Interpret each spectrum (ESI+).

{"title": 1, "precursor": 370.2589, "precursor_charge": "1+", "mz": [95.086, 105.070, 107.086, 109.101, 119.086, 121.101, 125.096, 137.096, 145.101, 147.117, 153.091, 155.107, 163.112, 165.128, 171.102, 289.180, 289.216, 299.201, 317.175, 317.211, 335.185, 335.222], "height": [10, 10, 9, 9, 13, 9, 9, 9, 14, 100, 8, 8, 16, 9, 9, 9, 8, 11, 9, 14, 14, 8], "annotation": ["C7H11+", "C8H9+", "C8H11+", "C8H13+", "C9H11+", "C9H13+", "C8H13O+", "C9H13O+", "C11H13+", "C11H15+", "C9H13O2+", "C9H15O2+", "C11H15O+", "C11H17O+", "C9H15O3+", "C18H25O3+ loss of C2H11NO2", "C19H29O2+ loss of CH7NO3", "C20H27O2+ loss of H9NO3", "", "C20H29O3+ loss of 2 H2O + NH3", "", "C20H31O4+ loss of H2O + NH3"]}
Result: Likely formula C20H32O5 ([M+NH4]+, ion C20H36NO5+). (p = 0.92). tR 471 s.

{"title": 2, "precursor": 199.1328, "precursor_charge": "1+", "mz": [79.055, 81.070, 83.086, 93.070, 95.086, 105.070, 107.086, 109.065, 109.101, 111.044, 111.081, 119.086, 121.101, 139.076, 139.112, 149.096, 153.091, 157.101, 167.107, 171.117, 181.122, 199.133], "height": [4, 11, 7, 10, 8, 5, 24, 7, 35, 5, 6, 5, 24, 5, 5, 16, 5, 6, 6, 5, 6, 100], "annotation": ["C6H7+", "C6H9+", "C6H11+", "C7H9+", "C7H11+", "C8H9+ loss of C3H10O3", "C8H11+ loss of C3H8O3", "C7H9O+ loss of C4H10O2", "C8H13+ loss of C3H6O3", "C6H7O2+ loss of C5H12O", "C7H11O+ loss of C4H8O2", "C9H11+ loss of C2H8O3", "C9H13+ loss of C2H6O3", "C8H11O2+ loss of C3H8O", "C9H15O+ loss of C2H4O2", "C10H13O+ loss of CH6O2", "C9H13O2+ loss of C2H6O", "", "C10H15O2+ loss of CH4O", "", "C11H17O2+ loss of H2O", "C11H19O3+ (precursor)"]}
Result: Ion formula C11H19O3+; adduct and structure open. (p = 1.00). tR 472 s.

{"title": 3, "precursor": 331.1906, "precursor_charge": "1+", "mz": [81.070, 95.086, 99.044, 105.070, 107.086, 109.065, 119.086, 123.081, 133.101, 157.101, 171.118, 201.127, 222.903, 240.914, 245.919, 263.930, 267.174, 271.169, 285.185, 295.169, 313.180, 331.191], "height": [20, 22, 70, 19, 27, 20, 22, 19, 27, 23, 22, 19, 22, 29, 57, 34, 19, 19, 33, 20, 72, 100], "annotation": ["C6H9+", "C7H11+", "C5H7O2+", "C8H9+", "C8H11+", "C7H9O+", "C9H11+", "C8H11O+", "C10H13+", "C12H13+", "C13H15+", "C14H17O+", "", "", "", "", "C19H23O+ loss of CH2O2 + H2O", "C18H23O2+ loss of C2H4O2", "C19H25O2+ loss of CH2O2", "C20H23O2+ loss of 2 H2O", "C20H25O3+ loss of H2O", "C20H27O4+ (precursor)"]}
Result: Ion formula C20H27O4+; adduct and structure open. (p = 1.00). tR 472 s.

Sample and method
Source given for the study: environmental samples
Acquired on: Q Exactive
Preparation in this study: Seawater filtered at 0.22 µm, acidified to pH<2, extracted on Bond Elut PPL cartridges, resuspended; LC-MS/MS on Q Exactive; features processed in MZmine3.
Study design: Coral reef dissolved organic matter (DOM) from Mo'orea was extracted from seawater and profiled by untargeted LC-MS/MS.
Setting: coral reef, Mo'orea
Material: seawater DOM (PPL extract)
Method: Q Exactive LC-MS/MS, PPL extract
Data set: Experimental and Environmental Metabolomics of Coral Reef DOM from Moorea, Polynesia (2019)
